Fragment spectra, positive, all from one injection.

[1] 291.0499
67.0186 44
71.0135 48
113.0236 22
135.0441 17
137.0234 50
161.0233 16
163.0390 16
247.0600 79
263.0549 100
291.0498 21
C14H11O7+; most likely C14H10O7 as [M+H]+. No structure assigned. (p = 0.96). Collision energy 27.5.
Assigned peaks: 67.0186: C4H3O+; 71.0135: C3H3O2+; 113.0236: C5H5O3+; 135.0441: C8H7O2+; 137.0234: C7H5O3+; 161.0233: C9H5O3+; 163.0390: C9H7O3+; 247.0600: C13H11O5+ (CO2 lost); 263.0549: C13H11O6+ (CO lost); 291.0498: precursor

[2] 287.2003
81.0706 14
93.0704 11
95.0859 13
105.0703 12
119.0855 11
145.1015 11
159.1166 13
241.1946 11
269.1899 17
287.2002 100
Ion formula C19H27O2+; adduct and structure open. (p = 1.00). Collision energy 27.5.
Assigned peaks: 81.0706: C6H9+; 93.0704: C7H9+; 95.0859: C7H11+; 105.0703: C8H9+; 119.0855: C9H11+; 145.1015: C11H13+; 159.1166: C12H15+; 241.1946: C18H25+ (CH2O2 lost); 269.1899: C19H25O+ (H2O lost); 287.2002: precursor

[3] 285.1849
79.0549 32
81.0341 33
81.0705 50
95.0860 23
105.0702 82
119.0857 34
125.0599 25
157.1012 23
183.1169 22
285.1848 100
Ion formula C19H25O2+; adduct and structure open. (p = 0.99). Collision energy 27.5.
Assigned peaks: 79.0549: C6H7+; 81.0341: C5H5O+; 81.0705: C6H9+; 95.0860: C7H11+; 105.0702: C8H9+; 119.0857: C9H11+; 125.0599: C7H9O2+; 157.1012: C12H13+; 183.1169: C14H15+; 285.1848: precursor

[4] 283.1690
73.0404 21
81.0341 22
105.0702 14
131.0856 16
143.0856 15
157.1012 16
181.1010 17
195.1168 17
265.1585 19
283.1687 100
Ion formula C19H23O2+; adduct and structure open. (p = 1.00). Collision energy 27.5.
Assigned peaks: 81.0341: C5H5O+; 105.0702: C8H9+; 131.0856: C10H11+; 143.0856: C11H11+; 157.1012: C12H13+; 181.1010: C14H13+; 195.1168: C15H15+ (C4H8O2 lost); 265.1585: C19H21O+ (H2O lost); 283.1687: precursor

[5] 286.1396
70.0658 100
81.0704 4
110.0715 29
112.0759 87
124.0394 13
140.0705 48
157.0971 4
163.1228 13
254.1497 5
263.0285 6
C12H20N3O5+; most likely C12H19N3O5 as [M+H]+. No structure assigned. (p = 0.99). Collision energy 27.5.
Assigned peaks: 70.0658: C4H8N+; 110.0715: C5H8N3+; 112.0759: C6H10NO+; 124.0394: C6H6NO2+; 140.0705: C7H10NO2+; 163.1228: C10H15N2+

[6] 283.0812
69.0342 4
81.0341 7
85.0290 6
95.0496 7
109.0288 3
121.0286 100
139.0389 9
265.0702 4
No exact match. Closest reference: Glucopyranose, 1-O-[(2E)-3-(2-hydroxyphenyl)-1-oxo-2-propen-1-yl]-, O=C(C=Cc1ccccc1O)OC1OC(CO)C(O)C(O)C1O ([M+H-H2O]+ 309.0969), shifted by -26.0157 (-C2H2). Ion formula C13H15O7+. The scaffold is a hypothesis. Collision energy 27.5.
Assigned peaks: 69.0342: C4H5O+; 81.0341: C5H5O+; 85.0290: C4H5O2+; 109.0288: C6H5O2+; 121.0286: C7H5O2+; 139.0389: C7H7O3+; 265.0702: C13H13O6+ (H2O lost)

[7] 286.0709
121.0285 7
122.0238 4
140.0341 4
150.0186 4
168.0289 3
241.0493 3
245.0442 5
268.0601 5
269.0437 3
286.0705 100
Ion formula C15H12NO5+; adduct and structure open. (p = 1.00). Collision energy 27.5.
Assigned peaks: 121.0285: C7H5O2+; 122.0238: C6H4NO2+; 140.0341: C6H6NO3+; 150.0186: C7H4NO3+; 168.0289: C7H6NO4+; 241.0493: C14H9O4+ (CH3NO lost); 245.0442: C13H9O5+ (C2H3N lost); 268.0601: C15H10NO4+ (H2O lost); 286.0705: precursor

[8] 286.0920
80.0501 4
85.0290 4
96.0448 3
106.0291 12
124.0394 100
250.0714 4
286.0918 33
Ion formula C12H16NO7+; adduct and structure open. Class: Pyridines and derivatives. (p = 1.00). Collision energy 27.5.
Possible structures (probability): Buchananine, O=C(OCC1OC(O)C(O)C(O)C1O)c1cccnc1 as [M+H]+ 0.25; O=CC(O)C(O)C(O)C(O)COC(=O)c1ccncc1 as [M+H]+ 0.06; O=CC(O)C(O)C(O)C(O)COC(=O)c1cccnc1 as [M+H]+ 0.05; N-Glucosylnicotinate, O=C(O)c1ccc[n+](C2OC(CO)C(O)C(O)C2O)c1 as [M]+ 0.03; not listed 0.61
Assigned peaks: 106.0291: C6H4NO+; 124.0394: C6H6NO2+; 250.0714: C12H12NO5+ (2 H2O lost); 286.0918: precursor

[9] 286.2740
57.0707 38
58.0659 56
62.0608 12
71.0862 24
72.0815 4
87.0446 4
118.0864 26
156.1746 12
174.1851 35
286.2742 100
Ion formula C17H36NO2+; adduct and structure open. (p = 1.00). Collision energy 27.5.
Possible structures for C17H36NO2 [M]+ (probability): 2-carboxyethyl-dodecyl-dimethylazanium, CCCCCCCCCCCC[N+](C)(C)CCC(=O)O 0.43; not listed 0.57
Assigned peaks: 57.0707: C4H9+; 58.0659: C3H8N+; 62.0608: C2H8NO+; 71.0862: C5H11+; 72.0815: C4H10N+; 87.0446: C4H7O2+; 118.0864: C5H12NO2+; 156.1746: C10H22N+; 174.1851: C10H24NO+; 286.2742: precursor

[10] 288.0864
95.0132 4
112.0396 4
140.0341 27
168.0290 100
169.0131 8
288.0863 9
C15H14NO5+; most likely C15H13NO5 as [M+H]+. No structure assigned. (p = 0.97). Collision energy 27.5.
Assigned peaks: 140.0341: C6H6NO3+; 168.0290: C7H6NO4+; 169.0131: C7H5O5+; 288.0863: precursor

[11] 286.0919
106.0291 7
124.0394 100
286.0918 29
C12H16NO7+; most likely C12H15NO7 as [M+H]+. No structure assigned. Class: Pyridines and derivatives. (p = 0.97). Collision energy 27.5.
Assigned peaks: 106.0291: C6H4NO+; 124.0394: C6H6NO2+; 286.0918: precursor

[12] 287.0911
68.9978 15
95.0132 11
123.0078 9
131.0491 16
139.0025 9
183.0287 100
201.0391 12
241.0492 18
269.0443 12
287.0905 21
C16H15O5+; most likely C16H14O5 as [M+H]+. No structure assigned. (p = 0.95). Collision energy 27.5.
Assigned peaks: 68.9978: C3HO2+; 95.0132: C5H3O2+; 131.0491: C9H7O+; 183.0287: C8H7O5+; 241.0492: C14H9O4+ (C2H6O lost); 287.0905: precursor

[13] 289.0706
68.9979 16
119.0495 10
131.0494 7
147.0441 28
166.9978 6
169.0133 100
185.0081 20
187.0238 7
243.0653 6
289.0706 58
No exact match. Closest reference: Naringenin chalcone, O=C(C=Cc1ccc(O)cc1)c1c(O)cc(O)cc1O ([M+H]+ 273.0757), shifted by +15.9949 (+O). Likely C15H12O6, observed as [M+H]+. The link is tentative. Collision energy 27.5.
Assigned peaks: 68.9979: C3HO2+; 119.0495: C8H7O+; 147.0441: C9H7O2+; 169.0133: C7H5O5+; 185.0081: C7H5O6+; 187.0238: C7H7O6+; 289.0706: precursor

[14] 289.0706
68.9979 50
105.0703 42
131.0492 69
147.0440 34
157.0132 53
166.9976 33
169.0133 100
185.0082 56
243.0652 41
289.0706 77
C15H13O6+; most likely C15H12O6 as [M+H]+. No structure assigned. (p = 0.99). Collision energy 27.5.
Assigned peaks: 68.9979: C3HO2+; 105.0703: C8H9+; 131.0492: C9H7O+; 147.0440: C9H7O2+; 157.0132: C6H5O5+; 169.0133: C7H5O5+; 185.0082: C7H5O6+; 243.0652: C14H11O4+ (CH2O2 lost); 289.0706: precursor

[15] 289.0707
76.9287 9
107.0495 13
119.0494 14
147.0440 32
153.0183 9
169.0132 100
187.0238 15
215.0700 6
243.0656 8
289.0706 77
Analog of Liquiritigenin (O=C1CC(c2ccc(O)cc2)Oc2cc(O)ccc21); mass difference +31.9898, +O2. Formula C15H12O6, [M+H]+. Probably two more oxygens; the site is not known. Treat the relationship as a lead only. Collision energy 27.5.
Assigned peaks: 107.0495: C7H7O+; 119.0494: C8H7O+; 147.0440: C9H7O2+; 169.0132: C7H5O5+; 187.0238: C7H7O6+; 215.0700: C13H11O3+ (C2H2O3 lost); 243.0656: C14H11O4+ (CH2O2 lost); 289.0706: precursor

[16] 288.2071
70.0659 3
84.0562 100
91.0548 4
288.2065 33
C17H26N3O+; most likely C17H25N3O as [M+H]+. No structure assigned. (p = 0.76). Collision energy 27.5.
Assigned peaks: 84.0562: C3H6N3+; 91.0548: C7H7+; 288.2065: precursor

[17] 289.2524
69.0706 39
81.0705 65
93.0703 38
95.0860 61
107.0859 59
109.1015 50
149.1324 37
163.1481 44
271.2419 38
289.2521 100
Ion formula C20H33O+; adduct and structure open. (p = 1.00). Collision energy 27.5.
Assigned peaks: 69.0706: C5H9+; 81.0705: C6H9+; 93.0703: C7H9+; 95.0860: C7H11+; 107.0859: C8H11+; 109.1015: C8H13+; 149.1324: C11H17+; 163.1481: C12H19+; 271.2419: C20H31+ (H2O lost); 289.2521: precursor

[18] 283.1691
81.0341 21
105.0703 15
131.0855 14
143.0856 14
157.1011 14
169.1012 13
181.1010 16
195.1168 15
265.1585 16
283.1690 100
Ion formula C19H23O2+; adduct and structure open. (p = 1.00). Collision energy 27.5.
Assigned peaks: 81.0341: C5H5O+; 105.0703: C8H9+; 131.0855: C10H11+; 143.0856: C11H11+; 157.1011: C12H13+; 169.1012: C13H13+; 181.1010: C14H13+; 195.1168: C15H15+ (C4H8O2 lost); 265.1585: C19H21O+ (H2O lost); 283.1690: precursor

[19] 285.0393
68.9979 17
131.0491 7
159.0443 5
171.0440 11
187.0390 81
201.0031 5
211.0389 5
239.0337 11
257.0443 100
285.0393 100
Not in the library, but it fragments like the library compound (O=C1CC(=O)c2c(c(O)c3ccccc3c2O)C1=O) offset by +27.9949 = +CO. Ion C15H9O6+, neutral C15H8O6. Treat the relationship as a lead only. Collision energy 27.5.
Assigned peaks: 68.9979: C3HO2+; 187.0390: C11H7O3+ (C4H2O3 lost); 211.0389: C13H7O3+ (C2H2O3 lost); 257.0443: C14H9O5+ (CO lost); 285.0393: precursor

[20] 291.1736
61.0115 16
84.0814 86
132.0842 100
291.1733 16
C13H27N2O3S+; most likely C13H26N2O3S as [M+H]+. No structure assigned. Class: Carboxylic acids and derivatives. (p = 1.00). Collision energy 27.5.
Assigned peaks: 61.0115: C2H5S+; 84.0814: C5H10N+; 132.0842: C6H14NS+; 291.1733: precursor

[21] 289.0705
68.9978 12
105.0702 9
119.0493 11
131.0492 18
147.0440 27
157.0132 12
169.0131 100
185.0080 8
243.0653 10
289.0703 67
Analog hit: Naringenin chalcone | O=C(C=Cc1ccc(O)cc1)c1c(O)cc(O)cc1O | [M+H]+ | delta +15.9949 | +O. Likely C15H12O6, observed as [M+H]+. The link is tentative. Collision energy 27.5.
Assigned peaks: 68.9978: C3HO2+; 119.0493: C8H7O+; 147.0440: C9H7O2+; 157.0132: C6H5O5+; 169.0131: C7H5O5+; 185.0080: C7H5O6+; 289.0703: precursor

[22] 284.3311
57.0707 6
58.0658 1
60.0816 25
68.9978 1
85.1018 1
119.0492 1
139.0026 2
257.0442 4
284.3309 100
C19H42N+; most likely C19H42N as [M]+. No structure assigned. Class: Organonitrogen compounds. (p = 0.97). Collision energy 27.5.
Possible structures for C19H42N [M]+ (probability): cetrimonium, CCCCCCCCCCCCCCCC[N+](C)(C)C 0.17; not listed 0.83
Assigned peaks: 57.0707: C4H9+; 58.0658: C3H8N+; 60.0816: C3H10N+; 85.1018: C6H13+; 284.3309: precursor

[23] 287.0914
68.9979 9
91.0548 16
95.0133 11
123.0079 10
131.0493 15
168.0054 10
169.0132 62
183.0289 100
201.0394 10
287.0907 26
C16H15O5+; most likely C16H14O5 as [M+H]+. No structure assigned. (p = 0.93). Collision energy 27.5.
Possible structures for C16H14O5 [M+H]+ (probability): Dihydrooroxylin A, COc1c(O)cc2c(c1O)C(=O)CC(c1ccccc1)O2 0.11; 5,6-dihydroxy-7-methoxy-2-phenyl-2,3-dihydrochromen-4-one, COc1cc2c(c(O)c1O)C(=O)CC(c1ccccc1)O2 (in silico) 0.05; Dihydrowogonin, COc1c(O)cc(O)c2c1OC(c1ccccc1)CC2=O 0.03; not listed 0.81
Assigned peaks: 68.9979: C3HO2+; 91.0548: C7H7+; 95.0133: C5H3O2+; 131.0493: C9H7O+; 168.0054: C7H4O5+•; 169.0132: C7H5O5+; 183.0289: C8H7O5+; 287.0907: precursor

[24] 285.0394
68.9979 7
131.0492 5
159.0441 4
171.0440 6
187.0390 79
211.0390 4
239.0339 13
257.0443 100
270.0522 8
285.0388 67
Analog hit: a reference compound | O=C1CC(=O)c2c(c(O)c3ccccc3c2O)C1=O | [M+H]+ | delta +27.9949 | +CO. That gives C15H8O6 ([M+H]+). The link is tentative. Collision energy 27.5.
Assigned peaks: 68.9979: C3HO2+; 187.0390: C11H7O3+ (C4H2O3 lost); 211.0390: C13H7O3+ (C2H2O3 lost); 257.0443: C14H9O5+ (CO lost); 285.0388: precursor

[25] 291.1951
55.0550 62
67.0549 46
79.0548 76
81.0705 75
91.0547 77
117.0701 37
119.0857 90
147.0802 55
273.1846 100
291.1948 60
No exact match. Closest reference: FA 18:4;O ([M+H]+ 293.2111), shifted by -2.0157 (-H2). Likely C18H26O3, observed as [M+H]+. Likely change: two fewer hydrogens (one more ring or double bond). The formula is firmer than the structure. Collision energy 27.5.
Assigned peaks: 55.0550: C4H7+; 67.0549: C5H7+; 79.0548: C6H7+; 81.0705: C6H9+; 91.0547: C7H7+; 117.0701: C9H9+; 119.0857: C9H11+; 147.0802: C10H11O+; 273.1846: C18H25O2+ (H2O lost); 291.1948: precursor

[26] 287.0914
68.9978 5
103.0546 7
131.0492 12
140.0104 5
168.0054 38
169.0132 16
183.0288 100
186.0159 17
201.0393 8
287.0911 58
C16H14O5, seen as [M+H]+. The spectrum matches Dihydrooroxylin A, COc1c(O)cc2c(c1O)C(=O)CC(c1ccccc1)O2 (MSI level 2). Compound class: Phenylpropanoids and polyketides / Flavonoids. Collision energy 27.5.
Assigned peaks: 103.0546: C8H7+; 131.0492: C9H7O+; 168.0054: C7H4O5+•; 169.0132: C7H5O5+; 183.0288: C8H7O5+; 287.0911: precursor

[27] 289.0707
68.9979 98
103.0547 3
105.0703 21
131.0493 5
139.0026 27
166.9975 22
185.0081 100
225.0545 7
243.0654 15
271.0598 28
C15H13O6+; most likely C15H12O6 as [M+H]+. No structure assigned. (p = 0.99). Collision energy 27.5.
Assigned peaks: 68.9979: C3HO2+; 105.0703: C8H9+; 131.0493: C9H7O+; 185.0081: C7H5O6+; 225.0545: C14H9O3+ (CH2O2 + H2O lost); 243.0654: C14H11O4+ (CH2O2 lost); 271.0598: C15H11O5+ (H2O lost)

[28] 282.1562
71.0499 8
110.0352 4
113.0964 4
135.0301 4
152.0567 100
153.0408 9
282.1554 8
Level 3: related to the [M+H]+ ion of Omaciclovir, Nc1nc(=O)c2ncn(CC(CO)CCO)c2[nH]1, with +C2H4 (+28.0313 Da). Likely C12H19N5O3, observed as [M+H]+. Treat the relationship as a lead only. Collision energy 27.5.
Assigned peaks: 71.0499: C4H7O+; 110.0352: C4H4N3O+; 113.0964: C7H13O+; 135.0301: C5H3N4O+; 152.0567: C5H6N5O+; 153.0408: C5H5N4O2+; 282.1554: precursor

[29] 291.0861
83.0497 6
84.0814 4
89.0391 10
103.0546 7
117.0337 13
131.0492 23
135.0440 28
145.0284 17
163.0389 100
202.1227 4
C15H15O6+; most likely C15H14O6 as [M+H]+. No structure assigned. (p = 0.81). Collision energy 27.5.
Assigned peaks: 83.0497: C5H7O+; 89.0391: C7H5+; 103.0546: C8H7+; 117.0337: C8H5O+; 131.0492: C9H7O+; 135.0440: C8H7O2+; 145.0284: C9H5O2+; 163.0389: C9H7O3+

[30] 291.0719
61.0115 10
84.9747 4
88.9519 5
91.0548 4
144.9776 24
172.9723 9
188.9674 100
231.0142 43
C12H19O4S2+; most likely C12H18O4S2 as [M+H]+. No structure assigned. (p = 0.93). Collision energy 27.5.
Possible structures for C12H18O4S2 [M+H]+ (probability): Isoprothiolane, CC(C)OC(=O)C(C(=O)OC(C)C)=C1SCCS1 0.10; not listed 0.90
Assigned peaks: 61.0115: C2H5S+; 88.9519: C2HS2+; 91.0548: C7H7+; 144.9776: C5H5OS2+; 172.9723: C6H5O2S2+; 188.9674: C6H5O3S2+; 231.0142: C9H11O3S2+ (C3H8O lost)

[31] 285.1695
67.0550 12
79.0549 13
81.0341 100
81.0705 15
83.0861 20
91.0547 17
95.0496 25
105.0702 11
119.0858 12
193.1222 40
C15H25O5+; most likely C15H24O5 as [M+H]+. No structure assigned. Class: Fatty Acyls. (p = 0.72). Collision energy 27.5.
Possible structures for C15H24O5 [M+H]+ (probability): O=C(CCCCCCCc1ccco1)OCC(O)CO (in silico) 0.11; CCC=CCC1C(=O)CCC1CC(=O)OCC(O)CO 0.10; not listed 0.79
Assigned peaks: 67.0550: C5H7+; 79.0549: C6H7+; 81.0341: C5H5O+; 81.0705: C6H9+; 83.0861: C6H11+; 91.0547: C7H7+; 95.0496: C6H7O+; 105.0702: C8H9+; 119.0858: C9H11+; 193.1222: C12H17O2+ (C3H8O3 lost)

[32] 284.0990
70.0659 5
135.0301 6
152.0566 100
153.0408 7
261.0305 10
C10H14N5O5+; most likely C10H13N5O5 as [M+H]+. No structure assigned. Class: Purine nucleosides. (p = 0.98). Collision energy 27.5.
Possible structures for C10H13N5O5 [M+H]+ (probability): Guanosine, Nc1nc2c(ncn2C2OC(CO)C(O)C2O)c(=O)[nH]1 0.43; not listed 0.57
Assigned peaks: 70.0659: C4H8N+; 135.0301: C5H3N4O+; 152.0566: C5H6N5O+; 153.0408: C5H5N4O2+

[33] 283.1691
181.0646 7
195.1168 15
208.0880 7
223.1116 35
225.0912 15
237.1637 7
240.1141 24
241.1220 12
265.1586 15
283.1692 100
Neutral formula C19H22O2 ([M+H]+); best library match Miltirone, SMILES CC(C)C1=Cc2ccc3c(c2C(=O)C1=O)CCCC3(C)C. Belongs to Lipids and lipid-like molecules > Prenol lipids. Collision energy 27.5.
Assigned peaks: 181.0646: C13H9O+; 195.1168: C15H15+ (C4H8O2 lost); 208.0880: C15H12O+•; 223.1116: C16H15O+ (C3H8O lost); 225.0912: C15H13O2+ (C4H10 lost); 237.1637: C18H21+ (CH2O2 lost); 240.1141: C16H16O2+•; 241.1220: C16H17O2+ (C3H6 lost); 265.1586: C19H21O+ (H2O lost); 283.1692: precursor

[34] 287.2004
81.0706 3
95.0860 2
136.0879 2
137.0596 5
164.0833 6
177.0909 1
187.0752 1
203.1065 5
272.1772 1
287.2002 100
Ion formula C19H27O2+; adduct and structure open. (p = 0.99). Collision energy 27.5.
Assigned peaks: 81.0706: C6H9+; 95.0860: C7H11+; 136.0879: C9H12O+•; 137.0596: C8H9O2+; 164.0833: C10H12O2+•; 177.0909: C11H13O2+; 187.0752: C12H11O2+; 203.1065: C13H15O2+ (C6H12 lost); 272.1772: C18H24O2+•; 287.2002: precursor

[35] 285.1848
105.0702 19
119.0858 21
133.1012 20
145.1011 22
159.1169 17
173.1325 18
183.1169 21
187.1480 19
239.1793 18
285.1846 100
Ion formula C19H25O2+; adduct and structure open. (p = 1.00). Collision energy 27.5.
Assigned peaks: 105.0702: C8H9+; 119.0858: C9H11+; 133.1012: C10H13+; 145.1011: C11H13+; 159.1169: C12H15+; 173.1325: C13H17+; 183.1169: C14H15+; 187.1480: C14H19+ (C5H6O2 lost); 239.1793: C18H23+ (CH2O2 lost); 285.1846: precursor

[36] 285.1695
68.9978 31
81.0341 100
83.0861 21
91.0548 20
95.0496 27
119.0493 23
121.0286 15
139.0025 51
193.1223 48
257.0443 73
Ion formula C15H25O5+; adduct and structure open. (p = 1.00). Collision energy 27.5.
Possible structures for C15H24O5 [M+H]+ (probability): O=C(CCCCCCCc1ccco1)OCC(O)CO (in silico) 0.11; CCC=CCC1C(=O)CCC1CC(=O)OCC(O)CO 0.10; not listed 0.79
Assigned peaks: 68.9978: C3HO2+; 81.0341: C5H5O+; 83.0861: C6H11+; 91.0548: C7H7+; 95.0496: C6H7O+; 119.0493: C8H7O+; 121.0286: C7H5O2+; 193.1223: C12H17O2+ (C3H8O3 lost)

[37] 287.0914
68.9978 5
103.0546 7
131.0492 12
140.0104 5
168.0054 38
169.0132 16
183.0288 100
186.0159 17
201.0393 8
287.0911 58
Level 2: Dihydrooroxylin A | C16H14O5 | [M+H]+ | COc1c(O)cc2c(c1O)C(=O)CC(c1ccccc1)O2. Belongs to Phenylpropanoids and polyketides / Flavonoids. Collision energy 27.5.
Assigned peaks: 103.0546: C8H7+; 131.0492: C9H7O+; 168.0054: C7H4O5+•; 169.0132: C7H5O5+; 183.0288: C8H7O5+; 287.0911: precursor

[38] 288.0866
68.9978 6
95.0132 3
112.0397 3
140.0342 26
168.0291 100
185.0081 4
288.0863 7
C15H14NO5+; most likely C15H13NO5 as [M+H]+. No structure assigned. (p = 0.97). Collision energy 27.5.
Assigned peaks: 68.9978: C3HO2+; 140.0342: C6H6NO3+; 168.0291: C7H6NO4+; 288.0863: precursor

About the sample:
Species named by the depositors: Scutellaria barbata
Acquired on: Q Exactive
Title: Reference metabolome of Scutellaria barbata, several tissues, redundant spectra removed
